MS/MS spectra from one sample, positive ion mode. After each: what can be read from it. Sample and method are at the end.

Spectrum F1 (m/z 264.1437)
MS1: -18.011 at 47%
strong (>30%): 200.128 [C10H18NO3+ (CH2O2 + H2O lost)] 228.123 [C11H18NO4+ (2 H2O lost)] 246.133 [C11H20NO5+ (H2O lost)]
medium (5-30%): 218.139 [C10H20NO4+ (CH2O2 lost)] 86.097 [C5H12N+ (C6H10O6 lost)] 182.117 [C10H16NO2+ (CH6O4 lost)] 131.057 136.076 [C8H10NO+ (C3H12O5 lost)] 201.130 229.126
ID: C11H22NO6+; most likely C11H21NO6 as [M+H]+. No structure assigned. Class: Carboxylic acids and derivatives. It comes off at 4.4 min. Energy setting: 30.
Candidates for C11H21NO6 [M+H]+, with the chance of each: CC(C)CC(NCC(=O)C(O)C(O)CO)C(=O)O, p=0.19; CC(C)CC(NCC1(O)OCC(O)C1O)C(=O)O (in silico), p=0.06; none of these, p=0.75

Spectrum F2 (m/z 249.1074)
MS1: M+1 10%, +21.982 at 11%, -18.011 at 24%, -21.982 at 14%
strong (>30%): 231.097 [C9H15N2O5+ (H2O lost)]
medium (5-30%): 72.045 [C3H6NO+ (C6H11NO5 lost)] 186.076 [C8H12NO4+ (CH5NO2 lost)] 160.060 [C6H10NO4+ (C3H7NO2 lost)] 232.081 [C9H14NO6+ (NH3 lost)] 98.060 [C5H8NO+ (C4H9NO5 lost)] 161.096 172.060 [C7H10NO4+ (C2H7NO2 lost)] 230.138 190.071 [C7H12NO5+ (C2H5NO lost)]
ID: C9H17N2O6+; most likely C9H16N2O6 as [M+H]+. No structure assigned. It comes off at 4.4 min. Energy setting: 30.

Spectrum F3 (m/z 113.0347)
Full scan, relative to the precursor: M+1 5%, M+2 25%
strong (>30%): 113.035 [precursor]
medium (5-30%): 70.029 [C3H4NO+ (HNCO lost)] 96.008 [C4H2NO2+ (NH3 lost)] 91.058 72.938 68.050
weak (<5%): 70.066 86.060 90.948 67.055
ID: C4H5N2O2+; most likely C4H4N2O2 as [M+H]+. No structure assigned. It comes off at 4.7 min. Energy setting: 30.
Candidates for C4H4N2O2 [M+H]+, with the chance of each: Uracil, O=c1cc[nH]c(=O)[nH]1, p=0.34; none of these, p=0.66

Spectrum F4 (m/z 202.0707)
strong (>30%): 84.045 [C4H6NO+ (C4H6O4 lost)] 156.065 [C7H10NO3+ (CH2O2 lost)] 138.055 [C7H8NO2+ (CH2O2 + H2O lost)] 155.974 202.072 [precursor] 156.039 178.958 156.976 86.097 [C5H12N+ (C3O5 lost)] 177.957
ID: The ion is C8H12NO5+. It comes off at 4.5 min. Energy setting: 30.

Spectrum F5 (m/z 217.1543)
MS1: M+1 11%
strong (>30%): 217.154 [precursor]
medium (5-30%): 60.081 [C3H10N+ (C7H11NO3 lost)]
weak (<5%): 76.040 [C2H6NO2+ (C8H15NO lost)] 58.066 [C3H8N+ (C7H13NO3 lost)] 74.024 [C2H4NO2+ (C8H17NO lost)] 83.050 [C5H7O+ (C5H14N2O2 lost)] 55.055 [C4H7+ (C6H14N2O3 lost)]
ID: The ion is C10H21N2O3+. Class: Carboxylic acids and derivatives. It comes off at 4.4 min. Energy setting: 30.

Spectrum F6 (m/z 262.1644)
strong (>30%): 85.029 [C4H5O2+ (C8H19NO3 lost)] 262.165 [precursor] 145.050 [C6H9O4+ (C6H15NO lost)]
medium (5-30%): 136.076 [C8H10NO+ (C4H14O4 lost)] 216.032 60.082 [C3H10N+] 185.081 [C9H13O4+ (C3H11NO lost)]
weak (<5%): 244.046 88.040 [C3H6NO2+ (C9H18O3 lost)] 243.044
ID: acylcarnitine; CAR 5:0;O; C12H23NO5; [M+H]+. It comes off at 4.4 min. Energy setting: 30.

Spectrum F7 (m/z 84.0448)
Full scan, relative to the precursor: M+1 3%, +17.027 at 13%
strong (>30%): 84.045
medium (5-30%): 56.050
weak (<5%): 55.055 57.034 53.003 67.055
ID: Not annotated. It comes off at 4.4 min. Energy setting: 30.

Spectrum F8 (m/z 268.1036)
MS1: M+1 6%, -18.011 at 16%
strong (>30%): 136.062 [C5H6N5+ (C5H8O4 lost)]
weak (<5%): 153.040 [C5H5N4O2+ (C5H9NO2 lost)]
ID: The ion is C10H14N5O4+. It comes off at 4.6 min. Energy setting: 30.
Candidates for C10H13N5O4 [M+H]+, with the chance of each: 2-(hydroxymethyl)-5-(2-imino-1H-purin-9-yl)oxolane-3,4-diol, N=c1nc2c(c[nH]1)ncn2C1OC(CO)C(O)C1O, p=0.08; Adenosine, Nc1ncnc2c1ncn2C1OC(CO)C(O)C1O, p=0.05; 2-(6-aminopurin-9-yl)-5-methoxyoxolane-3,4-diol, COC1OC(n2cnc3c(N)ncnc32)C(O)C1O, p=0.04; Nc1nncc2c1ncn2C1OC(CO)C(O)C1O, p=0.04; 2-(6-aminopurin-9-yl)oxane-3,4,5-triol, Nc1ncnc2c1ncn2C1OCC(O)C(O)C1O, p=0.03; none of these, p=0.76

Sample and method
Organism: Mus musculus
Mass spectrometer: Thermo Q Exactive Orbitrap
Material: kidney
Strain: C57BL/6
Treatment: unilateral ischemia-reperfusion (UIR)
Method: positive mode
Time: day 21 after surgery
Sample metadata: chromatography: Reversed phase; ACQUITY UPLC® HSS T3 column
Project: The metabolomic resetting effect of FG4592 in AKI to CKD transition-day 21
